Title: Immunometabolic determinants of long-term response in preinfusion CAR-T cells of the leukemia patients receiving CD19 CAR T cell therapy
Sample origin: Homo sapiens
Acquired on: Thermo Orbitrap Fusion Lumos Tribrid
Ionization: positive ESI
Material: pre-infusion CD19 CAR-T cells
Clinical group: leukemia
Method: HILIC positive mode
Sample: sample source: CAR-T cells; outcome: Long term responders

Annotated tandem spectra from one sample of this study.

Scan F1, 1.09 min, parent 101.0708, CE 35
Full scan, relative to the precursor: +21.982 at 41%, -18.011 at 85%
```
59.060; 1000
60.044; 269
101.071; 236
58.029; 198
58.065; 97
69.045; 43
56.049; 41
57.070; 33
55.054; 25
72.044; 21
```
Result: Ion C4H9N2O+, likely [M+H]+ of C4H8N2O; structure open. Estimated probability 0.78.
Peaks: 56.049: C3H6N+ loss of CH3NO; 58.029: C2H4NO+ loss of C2H5N; 58.065: C3H8N+ loss of HNCO; 59.060: C2H7N2+ loss of C2H2O; 60.044: C2H6NO+ loss of C2H3N; 69.045: C3H5N2+ loss of CH4O; 101.071: C4H9N2O+ precursor

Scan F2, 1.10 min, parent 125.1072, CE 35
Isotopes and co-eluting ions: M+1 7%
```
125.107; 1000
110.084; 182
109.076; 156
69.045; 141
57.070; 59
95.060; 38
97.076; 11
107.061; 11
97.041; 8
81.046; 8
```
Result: Ion formula C7H13N2+; adduct and structure open. Estimated probability 1.00.
Peaks: 57.070: C4H9+ loss of C3H4N2; 69.045: C3H5N2+ loss of C4H8; 95.060: C5H7N2+ loss of C2H6; 97.076: C5H9N2+ loss of C2H4; 109.076: C6H9N2+ loss of CH4; 125.107: C7H13N2+ precursor

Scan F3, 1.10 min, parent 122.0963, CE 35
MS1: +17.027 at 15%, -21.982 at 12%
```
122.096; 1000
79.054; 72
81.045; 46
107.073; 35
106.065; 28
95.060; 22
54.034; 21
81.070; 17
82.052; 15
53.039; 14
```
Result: Ion C8H12N+, likely [M+H]+ of C8H11N; structure open. Likely class: Pyridines and derivatives. Estimated probability 1.00.
Peaks: 53.039: C4H5+ loss of C4H7N; 54.034: C3H4N+ loss of C5H8; 79.054: C6H7+ loss of C2H5N; 81.070: C6H9+ loss of C2H3N; 106.065: C7H8N+ loss of CH4; 107.073: C7H9N+•; 122.096: C8H12N+ precursor
Candidates for C8H11N [M+H]+, with the chance of each: 2,4,6-Trimethylpyridine, Cc1cc(C)nc(C)c1, p=46%; 2,3,6-trimethylpyridine, Cc1ccc(C)c(C)n1, p=6%; none of these, p=48%

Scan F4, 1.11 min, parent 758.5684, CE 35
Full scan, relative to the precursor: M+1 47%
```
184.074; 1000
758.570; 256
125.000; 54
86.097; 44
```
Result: Lipid PC 34:2 (C42H80NO8P, [M+H]+); chains and positions are not fixed. Estimated probability 0.99.
Peaks: 86.097: C5H12N+; 125.000: C2H6O4P+; 184.074: C5H15NO4P+; 758.570: C42H81NO8P+ precursor

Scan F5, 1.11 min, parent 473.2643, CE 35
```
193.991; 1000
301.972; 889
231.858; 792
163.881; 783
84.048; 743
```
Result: No confident match or formula.

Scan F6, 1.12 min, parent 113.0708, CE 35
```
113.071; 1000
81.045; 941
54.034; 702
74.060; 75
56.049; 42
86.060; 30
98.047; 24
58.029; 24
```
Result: Ion C5H9N2O+, likely [M+H]+ of C5H8N2O; structure open. Estimated probability 0.95.
Peaks: 54.034: C3H4N+ loss of C2H5NO; 56.049: C3H6N+ loss of C2H3NO; 74.060: C3H8NO+ loss of C2HN; 81.045: C4H5N2+ loss of CH4O; 113.071: C5H9N2O+ precursor

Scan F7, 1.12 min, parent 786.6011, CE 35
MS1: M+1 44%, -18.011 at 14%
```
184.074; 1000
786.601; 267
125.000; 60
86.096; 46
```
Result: Ion formula C44H85NO8P+; adduct and structure open. Likely class: Glycerophospholipids. Estimated probability 1.00.
Peaks: 86.096: C5H12N+; 125.000: C2H6O4P+; 184.074: C5H15NO4P+; 786.601: C44H85NO8P+ precursor

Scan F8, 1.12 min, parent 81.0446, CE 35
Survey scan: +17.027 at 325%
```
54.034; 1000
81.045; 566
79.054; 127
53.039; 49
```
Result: Ion C4H5N2+, likely [M+H]+ of C4H4N2; structure open. Estimated probability 0.91.
Peaks: 54.034: C3H4N+ loss of HCN; 81.045: C4H5N2+ precursor
Candidates, with the chance of each: Pyrimidine, c1cncnc1 as [M+H]+, p=15%; 1H-imidazol-5-ylmethanol, OCc1cnc[nH]1 as [M+H-H2O]+, p=7%; Pyrazine, c1cnccn1 as [M+H]+, p=3%; none of these, p=75%

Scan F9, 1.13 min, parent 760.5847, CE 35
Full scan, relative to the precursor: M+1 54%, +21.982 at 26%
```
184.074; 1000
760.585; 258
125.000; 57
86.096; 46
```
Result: Ion C42H83NO8P+, likely [M+H]+ of C42H82NO8P; structure open. Likely class: Glycerophospholipids. Estimated probability 0.94.
Peaks: 86.096: C5H12N+; 125.000: C2H6O4P+; 184.074: C5H15NO4P+; 760.585: C42H83NO8P+ precursor

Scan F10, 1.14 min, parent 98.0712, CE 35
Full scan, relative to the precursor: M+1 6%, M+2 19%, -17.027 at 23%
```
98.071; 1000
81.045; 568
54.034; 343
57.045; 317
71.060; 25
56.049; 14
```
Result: Ion formula C4H8N3+; adduct and structure open. Estimated probability 1.00.
Peaks: 54.034: C3H4N+ loss of CH4N2; 57.045: C2H5N2+ loss of C2H3N; 71.060: C3H7N2+ loss of HCN; 81.045: C4H5N2+ loss of NH3; 98.071: C4H8N3+ precursor

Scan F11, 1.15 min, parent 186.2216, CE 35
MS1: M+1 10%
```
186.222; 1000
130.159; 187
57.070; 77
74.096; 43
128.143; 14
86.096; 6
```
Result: [M+H]+, C12H27N, CCCCN(CCCC)CCCC, Tributylamine [level 2].
Peaks: 57.070: C4H9+; 74.096: C4H12N+; 86.096: C5H12N+; 128.143: C8H18N+ loss of C4H10; 130.159: C8H20N+ loss of C4H8; 186.222: C12H28N+ precursor

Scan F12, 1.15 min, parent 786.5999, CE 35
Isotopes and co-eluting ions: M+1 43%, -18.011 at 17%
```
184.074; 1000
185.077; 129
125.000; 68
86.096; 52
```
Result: Ion formula C44H85NO8P+; adduct and structure open. Likely class: Glycerophospholipids. Estimated probability 1.00.
Peaks: 86.096: C5H12N+; 125.000: C2H6O4P+; 184.074: C5H15NO4P+

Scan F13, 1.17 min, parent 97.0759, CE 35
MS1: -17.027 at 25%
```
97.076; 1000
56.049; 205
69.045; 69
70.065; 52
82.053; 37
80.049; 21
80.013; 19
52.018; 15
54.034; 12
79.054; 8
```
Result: Ion formula C5H9N2+; adduct and structure open. Estimated probability 1.00.
Peaks: 52.018: C3H2N+ loss of C2H7N; 54.034: C3H4N+ loss of C2H5N; 56.049: C3H6N+ loss of C2H3N; 69.045: C3H5N2+ loss of C2H4; 70.065: C4H8N+ loss of HCN; 80.049: C5H6N+ loss of NH3; 97.076: C5H9N2+ precursor

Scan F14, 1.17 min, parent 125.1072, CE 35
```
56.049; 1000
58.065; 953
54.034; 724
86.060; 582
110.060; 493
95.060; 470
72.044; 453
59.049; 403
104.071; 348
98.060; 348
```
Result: Ion formula C7H13N2+; adduct and structure open. Estimated probability 0.98.
Peaks: 54.034: C3H4N+ loss of C4H9N; 56.049: C3H6N+ loss of C4H7N; 58.065: C3H8N+ loss of C4H5N; 95.060: C5H7N2+ loss of C2H6

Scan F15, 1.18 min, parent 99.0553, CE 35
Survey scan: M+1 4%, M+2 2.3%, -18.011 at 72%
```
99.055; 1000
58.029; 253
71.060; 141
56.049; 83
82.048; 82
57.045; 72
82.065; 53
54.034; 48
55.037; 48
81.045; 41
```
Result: Ion formula C4H7N2O+; adduct and structure open. Estimated probability 1.00.
Peaks: 54.034: C3H4N+ loss of CH3NO; 56.049: C3H6N+ loss of HNCO; 57.045: C2H5N2+ loss of C2H2O; 58.029: C2H4NO+ loss of C2H3N; 71.060: C3H7N2+ loss of CO; 81.045: C4H5N2+ loss of H2O; 99.055: C4H7N2O+ precursor

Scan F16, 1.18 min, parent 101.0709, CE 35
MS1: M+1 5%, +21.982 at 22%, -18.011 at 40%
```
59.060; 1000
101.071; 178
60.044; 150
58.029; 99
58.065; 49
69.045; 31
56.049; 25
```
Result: Ion formula C4H9N2O+; adduct and structure open. Estimated probability 0.95.
Peaks: 58.029: C2H4NO+ loss of C2H5N; 58.065: C3H8N+ loss of HNCO; 59.060: C2H7N2+ loss of C2H2O; 60.044: C2H6NO+ loss of C2H3N; 101.071: C4H9N2O+ precursor

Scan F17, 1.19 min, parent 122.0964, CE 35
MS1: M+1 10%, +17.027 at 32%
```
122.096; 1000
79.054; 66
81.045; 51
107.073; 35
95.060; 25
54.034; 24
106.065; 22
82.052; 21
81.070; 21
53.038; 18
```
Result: Ion formula C8H12N+; adduct and structure open. Likely class: Pyridines and derivatives. Estimated probability 1.00.
Peaks: 53.038: C4H5+ loss of C4H7N; 54.034: C3H4N+ loss of C5H8; 79.054: C6H7+ loss of C2H5N; 81.070: C6H9+ loss of C2H3N; 106.065: C7H8N+ loss of CH4; 107.073: C7H9N+•; 122.096: C8H12N+ precursor

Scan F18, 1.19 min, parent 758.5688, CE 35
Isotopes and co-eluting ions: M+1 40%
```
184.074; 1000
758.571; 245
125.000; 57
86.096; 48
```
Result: Lipid PC 34:2 (C42H80NO8P, [M+H]+); chains and positions are not fixed. Estimated probability 0.99.
Peaks: 86.096: C5H12N+; 125.000: C2H6O4P+; 184.074: C5H15NO4P+; 758.571: C42H81NO8P+ precursor

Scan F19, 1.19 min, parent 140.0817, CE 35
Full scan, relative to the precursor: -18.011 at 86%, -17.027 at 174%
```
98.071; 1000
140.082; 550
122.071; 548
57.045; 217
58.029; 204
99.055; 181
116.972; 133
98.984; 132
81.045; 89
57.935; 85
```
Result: Ion formula C6H10N3O+; adduct and structure open. Likely class: Organonitrogen compounds. Estimated probability 1.00.
Peaks: 57.045: C2H5N2+ loss of C4H5NO; 58.029: C2H4NO+ loss of C4H6N2; 81.045: C4H5N2+ loss of C2H5NO; 98.071: C4H8N3+ loss of C2H2O; 99.055: C4H7N2O+ loss of C2H3N; 122.071: C6H8N3+ loss of H2O; 140.082: C6H10N3O+ precursor

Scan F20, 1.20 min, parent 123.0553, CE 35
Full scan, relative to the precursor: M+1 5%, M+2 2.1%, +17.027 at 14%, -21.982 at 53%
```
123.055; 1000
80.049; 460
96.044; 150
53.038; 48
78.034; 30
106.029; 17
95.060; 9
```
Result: [M+H]+ of Nicotinamide (C6H6N2O); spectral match. NC(=O)c1cccnc1. Class: Organoheterocyclic compounds / Pyridines and derivatives.
Peaks: 53.038: C4H5+ loss of C2H2N2O; 78.034: C5H4N+ loss of CH3NO; 80.049: C5H6N+ loss of HNCO; 96.044: C5H6NO+ loss of HCN; 106.029: C6H4NO+ loss of NH3; 123.055: C6H7N2O+ precursor

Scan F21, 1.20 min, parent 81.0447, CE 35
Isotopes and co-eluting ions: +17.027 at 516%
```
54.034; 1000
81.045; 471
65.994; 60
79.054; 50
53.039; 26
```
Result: Ion C4H5N2+, likely [M+H]+ of C4H4N2; structure open. Estimated probability 0.91.
Peaks: 54.034: C3H4N+ loss of HCN; 81.045: C4H5N2+ precursor
Candidates, with the chance of each: Pyrimidine, c1cncnc1 as [M+H]+, p=30%; 1H-imidazol-5-ylmethanol, OCc1cnc[nH]1 as [M+H-H2O]+, p=7%; Pyrazine, c1cnccn1 as [M+H]+, p=3%; none of these, p=60%

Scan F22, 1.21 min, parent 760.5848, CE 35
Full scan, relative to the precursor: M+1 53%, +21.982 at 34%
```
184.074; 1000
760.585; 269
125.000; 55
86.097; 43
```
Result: Ion C42H83NO8P+, likely [M+H]+ of C42H82NO8P; structure open. Likely class: Glycerophospholipids. Estimated probability 0.94.
Peaks: 86.097: C5H12N+; 125.000: C2H6O4P+; 184.074: C5H15NO4P+; 760.585: C42H83NO8P+ precursor

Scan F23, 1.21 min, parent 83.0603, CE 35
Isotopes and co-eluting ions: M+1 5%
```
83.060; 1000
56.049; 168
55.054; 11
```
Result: Ion C4H7N2+, likely [M+H]+ of C4H6N2; structure open. Likely class: Azoles. Estimated probability 0.97.
Peaks: 56.049: C3H6N+ loss of HCN; 83.060: C4H7N2+ precursor
Candidates for C4H6N2 [M+H]+, with the chance of each: Fomepizole, Cc1cn[nH]c1, p=24%; 4-methylimidazole, Cc1cnc[nH]1, p=6%; N-methylpyrazole, Cn1cccn1, p=3%; none of these, p=67%

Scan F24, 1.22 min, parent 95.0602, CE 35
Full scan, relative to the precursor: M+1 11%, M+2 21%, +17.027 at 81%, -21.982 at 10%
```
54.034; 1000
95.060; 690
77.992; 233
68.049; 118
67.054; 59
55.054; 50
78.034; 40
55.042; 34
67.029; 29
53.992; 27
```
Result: Ion formula C5H7N2+; adduct and structure open. Estimated probability 1.00.
Peaks: 54.034: C3H4N+ loss of C2H3N; 55.054: C4H7+ loss of CN2; 68.049: C4H6N+ loss of HCN; 95.060: C5H7N2+ precursor

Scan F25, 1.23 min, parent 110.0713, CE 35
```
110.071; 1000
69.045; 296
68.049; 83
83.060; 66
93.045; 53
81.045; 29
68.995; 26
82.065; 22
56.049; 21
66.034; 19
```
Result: Ion formula C5H8N3+; adduct and structure open. Estimated probability 1.00.
Peaks: 56.049: C3H6N+ loss of C2H2N2; 66.034: C4H4N+ loss of CH4N2; 68.049: C4H6N+ loss of CH2N2; 69.045: C3H5N2+ loss of C2H3N; 81.045: C4H5N2+ loss of CH3N; 83.060: C4H7N2+ loss of HCN; 93.045: C5H5N2+ loss of NH3; 110.071: C5H8N3+ precursor

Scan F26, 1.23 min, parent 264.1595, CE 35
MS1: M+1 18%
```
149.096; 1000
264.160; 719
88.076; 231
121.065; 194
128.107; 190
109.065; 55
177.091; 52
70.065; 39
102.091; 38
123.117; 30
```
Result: Ion formula C15H22NO3+; adduct and structure open. Likely class: Organooxygen compounds. Estimated probability 1.00.
Peaks: 88.076: C4H10NO+; 109.065: C7H9O+; 121.065: C8H9O+; 128.107: C7H14NO+; 149.096: C10H13O+; 177.091: C11H13O2+ loss of C4H9NO; 264.160: C15H22NO3+ precursor

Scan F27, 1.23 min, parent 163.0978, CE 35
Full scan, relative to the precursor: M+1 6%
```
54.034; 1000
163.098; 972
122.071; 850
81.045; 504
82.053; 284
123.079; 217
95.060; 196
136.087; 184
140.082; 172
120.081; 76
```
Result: Ion formula C8H11N4+; adduct and structure open. Estimated probability 1.00.
Peaks: 54.034: C3H4N+; 81.045: C4H5N2+ loss of C4H6N2; 95.060: C5H7N2+ loss of C3H4N2; 122.071: C6H8N3+ loss of C2H3N; 123.079: C6H9N3+•; 136.087: C7H10N3+ loss of HCN; 163.098: C8H11N4+ precursor

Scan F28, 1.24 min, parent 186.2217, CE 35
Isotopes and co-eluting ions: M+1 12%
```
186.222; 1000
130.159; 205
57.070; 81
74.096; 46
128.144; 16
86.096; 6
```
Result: Neutral formula C12H27N ([M+H]+); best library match Tributylamine, SMILES CCCCN(CCCC)CCCC.
Peaks: 57.070: C4H9+; 74.096: C4H12N+; 86.096: C5H12N+; 128.144: C8H18N+ loss of C4H10; 130.159: C8H20N+ loss of C4H8; 186.222: C12H28N+ precursor

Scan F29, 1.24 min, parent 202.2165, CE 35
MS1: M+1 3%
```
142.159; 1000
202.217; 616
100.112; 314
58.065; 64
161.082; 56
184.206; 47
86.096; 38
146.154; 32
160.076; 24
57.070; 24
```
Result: Ion C12H28NO+, likely [M+H]+ of C12H27NO; structure open. Likely class: Organonitrogen compounds. Estimated probability 0.97.
Peaks: 58.065: C3H8N+; 100.112: C6H14N+; 142.159: C9H20N+ loss of C3H8O; 184.206: C12H26N+ loss of H2O; 202.217: C12H28NO+ precursor
Candidates for C12H27NO [M+H]+, with the chance of each: 4-(dibutylamino)butan-2-ol, CCCCN(CCCC)CCC(C)O (in silico), p=17%; none of these, p=83%

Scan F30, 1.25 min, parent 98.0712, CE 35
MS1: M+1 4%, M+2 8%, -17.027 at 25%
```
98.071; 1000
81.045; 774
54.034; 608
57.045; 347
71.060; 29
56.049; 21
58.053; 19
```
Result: Ion formula C4H8N3+; adduct and structure open. Estimated probability 1.00.
Peaks: 54.034: C3H4N+ loss of CH4N2; 57.045: C2H5N2+ loss of C2H3N; 81.045: C4H5N2+ loss of NH3; 98.071: C4H8N3+ precursor

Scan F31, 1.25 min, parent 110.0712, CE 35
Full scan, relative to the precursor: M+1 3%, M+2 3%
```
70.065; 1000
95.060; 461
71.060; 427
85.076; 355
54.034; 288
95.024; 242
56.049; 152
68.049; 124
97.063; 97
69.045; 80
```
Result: Ion formula C5H8N3+; adduct and structure open. Estimated probability 1.00.
Peaks: 54.034: C3H4N+ loss of C2H4N2; 56.049: C3H6N+ loss of C2H2N2; 68.049: C4H6N+ loss of CH2N2; 69.045: C3H5N2+ loss of C2H3N; 70.065: C4H8N+ loss of CN2; 71.060: C3H7N2+ loss of C2HN

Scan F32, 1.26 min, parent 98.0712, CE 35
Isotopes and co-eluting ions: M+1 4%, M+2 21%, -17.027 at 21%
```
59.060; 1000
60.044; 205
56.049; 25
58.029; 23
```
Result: Ion formula C4H8N3+; adduct and structure open. Estimated probability 0.98.
Peaks: 59.060: C2H7N2+ loss of C2HN

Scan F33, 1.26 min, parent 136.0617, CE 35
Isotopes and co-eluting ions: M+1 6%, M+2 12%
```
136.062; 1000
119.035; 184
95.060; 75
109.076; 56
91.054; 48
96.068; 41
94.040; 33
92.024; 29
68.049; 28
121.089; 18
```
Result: Ion formula C5H6N5+; adduct and structure open. Likely class: Imidazopyrimidines. Estimated probability 1.00.
Peaks: 92.024: C4H2N3+ loss of CH4N2; 94.040: C4H4N3+ loss of CH2N2; 119.035: C5H3N4+ loss of NH3; 136.062: C5H6N5+ precursor

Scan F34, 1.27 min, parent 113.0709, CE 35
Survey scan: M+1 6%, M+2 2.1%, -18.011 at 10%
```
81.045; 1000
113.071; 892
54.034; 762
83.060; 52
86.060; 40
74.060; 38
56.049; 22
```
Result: Ion formula C5H9N2O+; adduct and structure open. Estimated probability 1.00.
Peaks: 54.034: C3H4N+ loss of C2H5NO; 81.045: C4H5N2+ loss of CH4O; 83.060: C4H7N2+ loss of CH2O; 86.060: C4H8NO+ loss of HCN; 113.071: C5H9N2O+ precursor

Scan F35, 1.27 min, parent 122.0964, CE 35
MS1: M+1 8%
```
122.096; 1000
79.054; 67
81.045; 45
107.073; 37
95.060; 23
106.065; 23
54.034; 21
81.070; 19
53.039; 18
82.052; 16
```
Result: Ion C8H12N+, likely [M+H]+ of C8H11N; structure open. Likely class: Pyridines and derivatives. Estimated probability 1.00.
Peaks: 53.039: C4H5+ loss of C4H7N; 54.034: C3H4N+ loss of C5H8; 79.054: C6H7+ loss of C2H5N; 81.070: C6H9+ loss of C2H3N; 106.065: C7H8N+ loss of CH4; 107.073: C7H9N+•; 122.096: C8H12N+ precursor
Candidates for C8H11N [M+H]+, with the chance of each: 2,4,6-Trimethylpyridine, Cc1cc(C)nc(C)c1, p=46%; 2,3,6-trimethylpyridine, Cc1ccc(C)c(C)n1, p=6%; none of these, p=48%

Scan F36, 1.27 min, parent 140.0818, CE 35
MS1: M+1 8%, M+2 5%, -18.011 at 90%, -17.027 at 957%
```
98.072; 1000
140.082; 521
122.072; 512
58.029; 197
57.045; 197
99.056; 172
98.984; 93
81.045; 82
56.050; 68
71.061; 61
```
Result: Ion formula C6H10N3O+; adduct and structure open. Likely class: Organonitrogen compounds. Estimated probability 1.00.
Peaks: 56.050: C3H6N+ loss of C3H4N2O; 57.045: C2H5N2+ loss of C4H5NO; 58.029: C2H4NO+ loss of C4H6N2; 71.061: C3H7N2+ loss of C3H3NO; 81.045: C4H5N2+ loss of C2H5NO; 98.072: C4H8N3+ loss of C2H2O; 99.056: C4H7N2O+ loss of C2H3N; 122.072: C6H8N3+ loss of H2O; 140.082: C6H10N3O+ precursor

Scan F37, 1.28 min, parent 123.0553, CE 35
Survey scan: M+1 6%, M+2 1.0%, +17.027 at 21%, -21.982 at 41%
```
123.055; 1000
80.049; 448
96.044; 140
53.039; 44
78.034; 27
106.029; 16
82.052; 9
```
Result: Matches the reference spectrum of Nicotinamide. Formula C6H6N2O, ion [M+H]+, structure NC(=O)c1cccnc1.
Peaks: 53.039: C4H5+ loss of C2H2N2O; 78.034: C5H4N+ loss of CH3NO; 80.049: C5H6N+ loss of HNCO; 96.044: C5H6NO+ loss of HCN; 106.029: C6H4NO+ loss of NH3; 123.055: C6H7N2O+ precursor

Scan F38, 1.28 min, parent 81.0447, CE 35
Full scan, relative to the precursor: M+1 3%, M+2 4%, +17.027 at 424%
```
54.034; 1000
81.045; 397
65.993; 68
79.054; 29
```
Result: Ion C4H5N2+, likely [M+H]+ of C4H4N2; structure open. Estimated probability 0.91.
Peaks: 54.034: C3H4N+ loss of HCN; 81.045: C4H5N2+ precursor
Candidates, with the chance of each: Pyrimidine, c1cncnc1 as [M+H]+, p=15%; 1H-imidazol-5-ylmethanol, OCc1cnc[nH]1 as [M+H-H2O]+, p=7%; Pyrazine, c1cnccn1 as [M+H]+, p=3%; none of these, p=75%
